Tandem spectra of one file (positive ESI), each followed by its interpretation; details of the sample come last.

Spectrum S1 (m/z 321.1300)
84.0446, int 0.15 <C4H6NO+> | 86.0603, int 0.11 <C4H8NO+> | 88.0395, int 0.07 <C3H6NO2+> | 102.0551, int 0.15 <C4H8NO2+> | 114.0551, int 0.09 <C5H8NO2+> | 128.0708, int 0.12 <C6H10NO2+> | 130.0501, int 0.07 <C5H8NO3+> | 144.0658, int 0.05 <C6H10NO3+> | 146.0814, int 0.32 <C6H12NO3+> | 174.0764, int 1.00 <C7H12NO4+> | 321.1299, int 0.07 <C12H21N2O8+ precursor>
ID: C12H21N2O8+; most likely C12H20N2O8 as [M+H]+. No structure assigned. Confidence 0.98. Eluted at 1.3 min.
Possible structures for C12H20N2O8 [M+H]+ (probability): COC(=O)CN(CCN(CC(=O)O)CC(=O)OC)CC(=O)O, p=0.15; CC(C(=O)O)N(CCN(CC(=O)O)C(C)C(=O)O)CC(=O)O, p=0.07; O=C(O)CCN(CCN(CCC(=O)O)CC(=O)O)CC(=O)O, p=0.04; something else, p=0.74

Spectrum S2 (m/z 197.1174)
91.0543, int 0.04 <C7H7+> | 93.0701, int 0.11 <C7H9+> | 95.0493, int 0.05 <C6H7O+> | 105.0701, int 0.07 <C8H9+ (C3H8O3 lost)> | 107.0857, int 0.37 <C8H11+ (C3H6O3 lost)> | 119.0858, int 0.05 <C9H11+ (C2H6O3 lost)> | 121.0652, int 0.05 <C8H9O+ (C3H8O2 lost)> | 133.1014, int 0.38 <C10H13+ (CH2O2 + H2O lost)> | 135.1170, int 0.55 <C10H15+ (CH2O3 lost)> | 137.0963, int 0.05 <C9H13O+ (C2H4O2 lost)> | 138.0664, int 0.26 | 151.1120, int 0.06 <C10H15O+ (CH2O2 lost)> | 161.0964, int 0.30 <C11H13O+ (2 H2O lost)> | 179.1069, int 1.00 <C11H15O2+ (H2O lost)> | 197.1173, int 0.77 <C11H17O3+ precursor>
ID: C11H16O3, seen as [M+H]+. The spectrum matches Loliolide, CC1(C)CC(O)CC2(C)OC(=O)C=C12 (MSI level 2). Eluted at 1.3 min.

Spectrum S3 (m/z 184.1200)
97.0762, int 0.29 <C5H9N2+ (C2H5N3O lost)> | 98.0601, int 0.05 <C5H8NO+ (C2H6N4 lost)> | 120.0809, int 0.06 | 124.0870, int 0.11 <C6H10N3+ (CH4N2O lost)> | 125.0711, int 1.00 <C6H9N2O+ (CH5N3 lost)> | 142.0977, int 0.08 <C6H12N3O+ (CH2N2 lost)> | 166.0616, int 0.09 | 167.0930, int 0.77 <C7H11N4O+ (NH3 lost)> | 184.1196, int 0.74 <C7H14N5O+ precursor>
ID: C7H14N5O+; most likely C7H13N5O as [M+H]+. No structure assigned. Confidence 0.96. Eluted at 1.4 min.

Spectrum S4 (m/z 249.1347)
81.0450, int 0.15 <C4H5N2+> | 100.0758, int 0.05 <C5H10NO+> | 122.0714, int 0.31 <C6H8N3+> | 123.0792, int 0.27 <C6H9N3+•> | 124.0871, int 0.11 <C6H10N3+> | 164.1059, int 0.03 | 176.1185, int 0.02 <C10H14N3+ (C2H3NO2 lost)> | 178.0979, int 0.02 <C9H12N3O+ (C3H5NO lost)> | 204.1135, int 0.12 <C11H14N3O+ (CH3NO lost)> | 221.1402, int 0.44 | 231.1244, int 0.02 <C12H15N4O+ (H2O lost)> | 249.1349, int 1.00 <C12H17N4O2+ precursor>
ID: The ion is C12H17N4O2+. Confidence 0.98. Eluted at 1.4 min.

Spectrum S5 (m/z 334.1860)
98.0585, int 0.05 | 172.0974, int 0.05 <C8H14NO3+> | 187.1441, int 0.04 | 190.1077, int 0.16 <C8H16NO4+> | 280.1543, int 0.22 <C15H22NO4+ (3 H2O lost)> | 298.1647, int 1.00 <C15H24NO5+ (2 H2O lost)> | 316.1757, int 0.44 <C15H26NO6+ (H2O lost)> | 334.1869, int 0.56 <C15H28NO7+ precursor>
ID: C15H28NO7+; most likely C15H27NO7 as [M+H]+. No structure assigned. Confidence 0.91. Eluted at 1.4 min.

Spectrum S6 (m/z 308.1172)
81.0449, int 0.08 <C4H5N2+> | 84.0446, int 0.03 <C4H6NO+> | 122.0714, int 0.71 <C6H8N3+> | 123.0792, int 0.17 <C6H9N3+•> | 139.0981, int 0.07 <C6H11N4+> | 159.0589, int 0.21 <C6H11N2OS+> | 167.0934, int 0.03 <C7H11N4O+> | 263.0981, int 0.03 | 308.1175, int 1.00 <C13H18N5O2S+ precursor>
ID: The ion is C13H18N5O2S+. Confidence 0.91. Eluted at 1.4 min.

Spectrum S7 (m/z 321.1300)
84.0446, int 0.06 <C4H6NO+> | 86.0603, int 0.12 <C4H8NO+> | 88.0395, int 0.09 <C3H6NO2+> | 102.0551, int 0.16 <C4H8NO2+> | 114.0552, int 0.10 <C5H8NO2+> | 128.0707, int 0.11 <C6H10NO2+> | 146.0814, int 0.35 <C6H12NO3+> | 174.0764, int 1.00 <C7H12NO4+> | 321.1295, int 0.08 <C12H21N2O8+ precursor>
ID: C12H21N2O8+; most likely C12H20N2O8 as [M+H]+. No structure assigned. Confidence 0.99. Eluted at 1.4 min.
Possible structures for C12H20N2O8 [M+H]+ (probability): COC(=O)CN(CCN(CC(=O)O)CC(=O)OC)CC(=O)O, p=0.15; CC(C(=O)O)N(CCN(CC(=O)O)C(C)C(=O)O)CC(=O)O, p=0.07; O=C(O)CCN(CCN(CCC(=O)O)CC(=O)O)CC(=O)O, p=0.04; something else, p=0.74

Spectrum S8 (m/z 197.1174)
91.0543, int 0.04 <C7H7+> | 93.0701, int 0.10 <C7H9+> | 95.0493, int 0.06 <C6H7O+> | 105.0701, int 0.07 <C8H9+ (C3H8O3 lost)> | 107.0857, int 0.38 <C8H11+ (C3H6O3 lost)> | 109.1013, int 0.04 <C8H13+ (C3H4O3 lost)> | 119.0856, int 0.05 <C9H11+ (C2H6O3 lost)> | 121.0648, int 0.05 <C8H9O+ (C3H8O2 lost)> | 133.1013, int 0.37 <C10H13+ (CH2O2 + H2O lost)> | 135.1170, int 0.56 <C10H15+ (CH2O3 lost)> | 137.0962, int 0.05 <C9H13O+ (C2H4O2 lost)> | 138.0664, int 0.22 | 151.1121, int 0.06 <C10H15O+ (CH2O2 lost)> | 161.0964, int 0.32 <C11H13O+ (2 H2O lost)> | 165.0661, int 0.07 | 179.1069, int 1.00 <C11H15O2+ (H2O lost)> | 197.1173, int 0.75 <C11H17O3+ precursor>
ID: Neutral formula C11H16O3 ([M+H]+); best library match Loliolide, SMILES CC1(C)CC(O)CC2(C)OC(=O)C=C12. Eluted at 1.4 min.

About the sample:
Organism or sample type: Pseudo-nitzschia hasleana
Mass spectrometer: Q-Exactive
Sample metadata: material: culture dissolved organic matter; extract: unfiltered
Data set: Pseudonitzschia Metabolomes
